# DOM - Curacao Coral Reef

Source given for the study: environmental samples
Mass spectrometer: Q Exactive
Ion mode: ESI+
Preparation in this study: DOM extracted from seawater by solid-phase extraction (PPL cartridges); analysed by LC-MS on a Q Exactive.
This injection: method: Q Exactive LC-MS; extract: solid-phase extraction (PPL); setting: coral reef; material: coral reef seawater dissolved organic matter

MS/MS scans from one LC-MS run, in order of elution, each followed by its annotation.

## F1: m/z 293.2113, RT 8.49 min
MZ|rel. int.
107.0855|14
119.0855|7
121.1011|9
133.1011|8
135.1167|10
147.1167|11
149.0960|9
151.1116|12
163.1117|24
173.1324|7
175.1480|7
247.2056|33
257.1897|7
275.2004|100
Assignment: Fragments: 275.2004 C18H27O2+, 247.2056 C17H27O+, 163.1117 C11H15O+. Ion formula C18H29O3+; adduct and structure open.

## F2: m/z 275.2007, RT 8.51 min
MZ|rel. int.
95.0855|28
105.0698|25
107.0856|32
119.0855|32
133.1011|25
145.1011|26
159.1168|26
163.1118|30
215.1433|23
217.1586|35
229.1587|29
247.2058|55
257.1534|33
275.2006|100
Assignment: Ion formula C18H27O2+; adduct and structure open. May be an in-source fragment of F1.

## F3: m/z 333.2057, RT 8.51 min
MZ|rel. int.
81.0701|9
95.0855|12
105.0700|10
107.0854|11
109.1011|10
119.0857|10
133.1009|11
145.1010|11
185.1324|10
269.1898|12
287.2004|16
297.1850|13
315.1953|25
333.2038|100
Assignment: Unknown.

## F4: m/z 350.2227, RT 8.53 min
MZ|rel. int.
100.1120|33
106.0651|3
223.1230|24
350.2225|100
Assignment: Best ion formula, uncertain: C22H28N3O+.

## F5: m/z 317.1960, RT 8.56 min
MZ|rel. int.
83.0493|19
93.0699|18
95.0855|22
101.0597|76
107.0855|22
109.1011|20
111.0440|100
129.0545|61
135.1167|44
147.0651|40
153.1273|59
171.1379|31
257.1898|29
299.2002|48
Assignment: Peaks explained: 153.1273 C10H17O+, 147.0651 C6H11O4+, 135.1167 C10H15+, 129.0545 C6H9O3+, 111.0440 C6H7O2+, 101.0597 C5H9O2+. Ion C16H29O6+, likely [M+H]+ of C16H28O6; structure open.

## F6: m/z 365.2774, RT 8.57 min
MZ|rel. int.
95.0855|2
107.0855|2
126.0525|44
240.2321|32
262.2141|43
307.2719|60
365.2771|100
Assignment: [M+Na]+ of C19H38N2O3: Lauramidopropyl betaine, CCCCCCCCCCCC(=O)NCCC[N+](C)(C)CC(=O)[O-], or an isomer much like it. Likely class: Carboxylic acids and derivatives.
Chance of each structure for C19H38N2O3 [M+Na]+: Lauramidopropyl betaine, CCCCCCCCCCCC(=O)NCCC[N+](C)(C)CC(=O)[O-] 0.92; none of these 0.08

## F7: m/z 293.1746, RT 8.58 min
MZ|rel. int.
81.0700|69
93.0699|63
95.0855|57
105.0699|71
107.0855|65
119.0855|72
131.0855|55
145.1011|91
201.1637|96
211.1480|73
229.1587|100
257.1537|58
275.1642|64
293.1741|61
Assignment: Main product ions: 229.1587 C16H21O+, 201.1637 C15H21+. Ion formula C17H25O4+; adduct and structure open.

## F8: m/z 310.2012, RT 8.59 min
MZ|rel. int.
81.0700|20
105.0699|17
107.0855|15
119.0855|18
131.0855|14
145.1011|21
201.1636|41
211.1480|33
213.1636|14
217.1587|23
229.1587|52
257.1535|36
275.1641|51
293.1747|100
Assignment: Assigned ions: 293.1747 C17H25O4+, 229.1587 C16H21O+. Ion C17H28NO4+, likely [M+NH4]+ of C17H24O4; structure open.

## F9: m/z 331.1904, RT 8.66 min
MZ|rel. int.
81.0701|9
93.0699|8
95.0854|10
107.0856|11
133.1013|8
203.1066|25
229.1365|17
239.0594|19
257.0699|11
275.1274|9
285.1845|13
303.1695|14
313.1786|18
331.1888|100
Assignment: Fragments: 285.1845 C19H25O2+, 203.1066 C13H15O2+, 107.0856 C8H11+, 95.0854 C7H11+. Ion formula C20H27O4+; adduct and structure open.

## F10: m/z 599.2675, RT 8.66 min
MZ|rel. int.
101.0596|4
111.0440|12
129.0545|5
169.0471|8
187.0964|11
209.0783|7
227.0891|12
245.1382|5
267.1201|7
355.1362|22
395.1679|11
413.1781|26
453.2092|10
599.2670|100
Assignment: Peaks explained: 413.1781 C18H30NaO9+, 355.1362 C15H24NaO8+. Ion C27H44NaO13+, likely [M+Na]+ of C27H44O13; structure open. Likely class: Carboxylic acids and derivatives.

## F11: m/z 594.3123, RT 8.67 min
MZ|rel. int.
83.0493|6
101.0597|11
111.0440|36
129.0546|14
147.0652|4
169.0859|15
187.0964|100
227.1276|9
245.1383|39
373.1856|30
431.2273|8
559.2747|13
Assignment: Peaks explained: 245.1383 C12H21O5+, 187.0964 C9H15O4+, 111.0440 C6H7O2+. Ion C27H48NO13+, likely [M+NH4]+ of C27H44O13; structure open. Likely class: Carboxylic acids and derivatives.

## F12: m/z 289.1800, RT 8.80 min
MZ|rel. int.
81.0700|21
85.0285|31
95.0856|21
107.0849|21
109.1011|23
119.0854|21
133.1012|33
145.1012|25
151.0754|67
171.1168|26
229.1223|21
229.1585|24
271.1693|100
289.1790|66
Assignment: Fragment formulas: 271.1693 C18H23O2+, 151.0754 C9H11O2+, 133.1012 C10H13+, 85.0285 C4H5O2+. Ion formula C18H25O3+; adduct and structure open.
